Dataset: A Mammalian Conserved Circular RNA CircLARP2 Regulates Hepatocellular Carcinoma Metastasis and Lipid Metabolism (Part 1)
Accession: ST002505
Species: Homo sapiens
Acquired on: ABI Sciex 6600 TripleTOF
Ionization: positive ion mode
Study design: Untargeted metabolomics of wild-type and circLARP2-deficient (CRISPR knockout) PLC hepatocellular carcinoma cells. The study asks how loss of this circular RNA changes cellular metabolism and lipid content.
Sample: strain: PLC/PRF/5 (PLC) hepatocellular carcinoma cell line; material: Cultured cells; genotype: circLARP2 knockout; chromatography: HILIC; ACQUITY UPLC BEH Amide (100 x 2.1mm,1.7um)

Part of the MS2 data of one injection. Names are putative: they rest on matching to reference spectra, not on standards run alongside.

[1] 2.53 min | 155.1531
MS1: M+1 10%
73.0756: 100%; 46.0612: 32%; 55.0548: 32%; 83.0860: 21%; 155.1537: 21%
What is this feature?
C9H19N2+; most likely C9H18N2 as [M+H]+. No structure assigned. Likely class: Organonitrogen compounds. Confidence 0.94.
Assigned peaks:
155.1537 = C9H19N2+ precursor
83.0860 = C6H11+ loss of C3H8N2
73.0756 = C3H9N2+ loss of C6H10
55.0548 = C4H7+
Candidates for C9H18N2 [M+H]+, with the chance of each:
N'-cyclohexyl-N,N-dimethylmethanimidamide, CN(C)C=NC1CCCCC1: 0.46
not listed: 0.54

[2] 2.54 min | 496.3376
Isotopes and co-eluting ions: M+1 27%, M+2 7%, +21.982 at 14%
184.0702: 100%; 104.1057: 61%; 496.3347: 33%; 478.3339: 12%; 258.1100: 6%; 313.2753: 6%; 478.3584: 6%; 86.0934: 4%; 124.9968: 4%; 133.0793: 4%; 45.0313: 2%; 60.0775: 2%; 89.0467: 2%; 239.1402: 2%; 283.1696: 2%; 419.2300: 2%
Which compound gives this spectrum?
[M+H]+ of LPC 16:0, C24H50NO7P; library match, given at the level the spectrum supports. Class: lysophosphatidylcholine.
Assigned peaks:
496.3347 = C24H51NO7P+ precursor
104.1057 = C5H14NO+

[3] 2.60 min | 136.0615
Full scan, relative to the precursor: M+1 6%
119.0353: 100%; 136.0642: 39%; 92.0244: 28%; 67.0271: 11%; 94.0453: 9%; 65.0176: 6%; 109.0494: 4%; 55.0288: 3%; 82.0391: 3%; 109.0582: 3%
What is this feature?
[M+H]+ of Adenine (C5H5N5); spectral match. Nc1ncnc2[nH]cnc12.
Assigned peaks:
119.0353 = C5H3N4+ loss of NH3
109.0494 = C4H5N4+ loss of HCN
92.0244 = C4H2N3+ loss of CH4N2
82.0391 = C3H4N3+ loss of C2H2N2
55.0288 = C2H3N2+ loss of C3H3N3

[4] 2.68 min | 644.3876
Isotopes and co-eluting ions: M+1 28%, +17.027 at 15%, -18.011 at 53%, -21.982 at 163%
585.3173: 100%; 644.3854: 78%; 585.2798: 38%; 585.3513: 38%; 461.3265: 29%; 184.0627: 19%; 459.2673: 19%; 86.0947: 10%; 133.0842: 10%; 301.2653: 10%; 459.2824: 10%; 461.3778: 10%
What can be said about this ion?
The ion is C31H60NNaO9P+. Another ion of the same compound would help confirm this. Confidence 0.92.
Assigned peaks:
644.3854 = C31H60NNaO9P+ precursor
585.3173 = C28H51NaO9P+ loss of C3H9N
459.2673 = C20H44O9P+

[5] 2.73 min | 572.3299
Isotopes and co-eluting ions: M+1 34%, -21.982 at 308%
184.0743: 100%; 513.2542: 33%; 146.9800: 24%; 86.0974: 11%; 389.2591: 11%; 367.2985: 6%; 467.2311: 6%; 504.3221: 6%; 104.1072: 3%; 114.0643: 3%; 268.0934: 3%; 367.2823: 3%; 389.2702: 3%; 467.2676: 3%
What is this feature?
The ion is C27H52NNaO8P+. Likely class: Glycerophospholipids. Confidence 0.96.
Assigned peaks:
513.2542 = C24H43NaO8P+ loss of C3H9N
86.0974 = C5H12N+

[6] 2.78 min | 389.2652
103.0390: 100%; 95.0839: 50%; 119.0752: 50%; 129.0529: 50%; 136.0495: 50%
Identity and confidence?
The ion is C22H38NaO4+. Another ion of the same compound would help confirm this. Confidence 0.94.
Assigned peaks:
129.0529 = C4H10NaO3+
103.0390 = C4H7O3+

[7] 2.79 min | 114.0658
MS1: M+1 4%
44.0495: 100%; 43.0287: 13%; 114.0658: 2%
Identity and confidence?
The ion is C4H8N3O+. May be an in-source fragment. Confidence 1.00.
Assigned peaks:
114.0658 = C4H8N3O+ precursor
44.0495 = C2H6N+ loss of C2H2N2O

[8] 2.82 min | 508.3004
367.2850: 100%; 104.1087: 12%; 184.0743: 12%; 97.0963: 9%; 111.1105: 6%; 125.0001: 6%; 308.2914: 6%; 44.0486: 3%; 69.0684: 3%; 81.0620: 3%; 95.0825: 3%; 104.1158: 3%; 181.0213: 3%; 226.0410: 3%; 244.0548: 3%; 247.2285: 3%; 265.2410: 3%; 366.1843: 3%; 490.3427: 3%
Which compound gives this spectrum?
The ion is C24H47NO8P+. Likely class: Glycerophospholipids. Confidence 0.97.
Assigned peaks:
367.2850 = C22H39O4+
125.0001 = C2H6O4P+

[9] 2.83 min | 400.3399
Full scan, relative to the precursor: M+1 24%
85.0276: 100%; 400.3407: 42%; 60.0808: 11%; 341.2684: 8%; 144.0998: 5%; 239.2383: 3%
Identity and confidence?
The ion is C23H46NO4+. Confidence 1.00.
Assigned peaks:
400.3407 = C23H46NO4+ precursor
341.2684 = C20H37O4+ loss of C3H9N
85.0276 = C4H5O2+
60.0808 = C3H10N+

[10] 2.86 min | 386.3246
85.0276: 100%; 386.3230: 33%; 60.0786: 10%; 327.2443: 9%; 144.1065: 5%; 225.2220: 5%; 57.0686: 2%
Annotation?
The ion is C22H44NO4+. Likely class: Fatty Acyls. Confidence 1.00.
Assigned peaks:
386.3230 = C22H44NO4+ precursor
225.2220 = C15H29O+
85.0276 = C4H5O2+

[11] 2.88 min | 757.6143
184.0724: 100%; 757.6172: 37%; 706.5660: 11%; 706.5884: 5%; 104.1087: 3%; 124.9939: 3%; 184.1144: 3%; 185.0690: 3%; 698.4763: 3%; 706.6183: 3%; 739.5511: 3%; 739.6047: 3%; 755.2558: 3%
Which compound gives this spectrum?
[M+H]+ of SM 38:2;O2, C43H85N2O6P. Confidence 0.97.
Assigned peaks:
757.6172 = C43H86N2O6P+ precursor
184.0724 = C5H15NO4P+

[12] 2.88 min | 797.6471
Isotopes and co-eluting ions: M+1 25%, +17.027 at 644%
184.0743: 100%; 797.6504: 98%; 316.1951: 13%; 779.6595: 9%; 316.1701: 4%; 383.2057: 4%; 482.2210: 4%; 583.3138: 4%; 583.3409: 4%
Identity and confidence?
The ion is best explained as C46H90N2O6P+.
Assigned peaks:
797.6504 = C46H90N2O6P+ precursor
383.2057 = C19H32N2O4P+

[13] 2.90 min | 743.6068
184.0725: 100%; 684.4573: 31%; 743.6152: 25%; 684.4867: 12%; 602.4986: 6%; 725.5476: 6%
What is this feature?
Lipid: SM 37:2;O2 (C42H83N2O6P, [M+H]+).
Assigned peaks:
184.0725 = C5H15NO4P+

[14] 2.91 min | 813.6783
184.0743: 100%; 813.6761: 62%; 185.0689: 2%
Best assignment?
C47H94N2O6P+; most likely C47H93N2O6P as [M+H]+. No structure assigned. Likely class: Sphingolipids. Confidence 0.96.

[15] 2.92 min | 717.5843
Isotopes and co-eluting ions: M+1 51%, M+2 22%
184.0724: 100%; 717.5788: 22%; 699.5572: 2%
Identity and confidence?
[M+H]+ of SM 35:1;O2, C40H81N2O6P. Confidence 0.96.
Assigned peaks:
184.0724 = C5H15NO4P+

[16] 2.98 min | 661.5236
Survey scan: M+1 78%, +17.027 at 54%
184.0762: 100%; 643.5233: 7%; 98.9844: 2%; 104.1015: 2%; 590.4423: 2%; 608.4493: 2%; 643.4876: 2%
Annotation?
C36H74N2O6P+; most likely C36H73N2O6P as [M+H]+. No structure assigned. Confidence 0.99.
Assigned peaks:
184.0762 = C12H10NO+

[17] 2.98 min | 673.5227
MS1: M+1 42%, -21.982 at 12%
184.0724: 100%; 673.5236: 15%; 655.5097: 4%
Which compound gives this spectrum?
SM 32:2;O2, C37H73N2O6P, [M+H]+; sphingomyelin by its class-specific fragments.
Assigned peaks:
673.5236 = C37H74N2O6P+ precursor
184.0724 = C5H15NO4P+

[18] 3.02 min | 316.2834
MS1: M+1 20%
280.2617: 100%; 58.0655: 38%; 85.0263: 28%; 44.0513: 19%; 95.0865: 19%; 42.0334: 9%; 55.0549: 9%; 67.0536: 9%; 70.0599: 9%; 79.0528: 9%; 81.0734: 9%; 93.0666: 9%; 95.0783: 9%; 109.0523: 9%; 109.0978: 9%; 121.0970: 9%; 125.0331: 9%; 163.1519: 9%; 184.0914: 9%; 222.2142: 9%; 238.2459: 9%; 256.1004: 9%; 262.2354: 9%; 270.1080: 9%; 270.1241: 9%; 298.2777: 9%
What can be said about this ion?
The ion is C18H38NO3+. Confidence 0.95.
Assigned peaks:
280.2617 = C18H34NO+ loss of 2 H2O
262.2354 = C14H32NO3+ loss of C4H6
95.0865 = C7H11+
79.0528 = C6H7+
67.0536 = C5H7+
58.0655 = C3H8N+
55.0549 = C4H7+
42.0334 = C2H4N+

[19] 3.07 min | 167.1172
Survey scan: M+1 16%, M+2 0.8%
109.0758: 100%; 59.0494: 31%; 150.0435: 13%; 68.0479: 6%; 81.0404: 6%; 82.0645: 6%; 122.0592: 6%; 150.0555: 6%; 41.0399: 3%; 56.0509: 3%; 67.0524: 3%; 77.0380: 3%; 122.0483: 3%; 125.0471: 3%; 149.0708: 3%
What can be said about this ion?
The ion is C9H15N2O+. Confidence 0.96.
Assigned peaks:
122.0592 = C7H8NO+ loss of C2H7N
109.0758 = C6H9N2+ loss of C3H6O
82.0645 = C5H8N+ loss of C4H7NO
59.0494 = C3H7O+

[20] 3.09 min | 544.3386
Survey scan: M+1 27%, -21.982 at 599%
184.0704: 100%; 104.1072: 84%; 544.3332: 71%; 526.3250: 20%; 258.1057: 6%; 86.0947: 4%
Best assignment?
The ion is C26H52NNaO7P+. Likely class: Glycerophospholipids. Another ion of the same compound would help confirm this. Confidence 0.98.
Assigned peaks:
544.3332 = C26H52NNaO7P+ precursor
526.3250 = C26H50NNaO6P+ loss of H2O
104.1072 = C5H14NO+
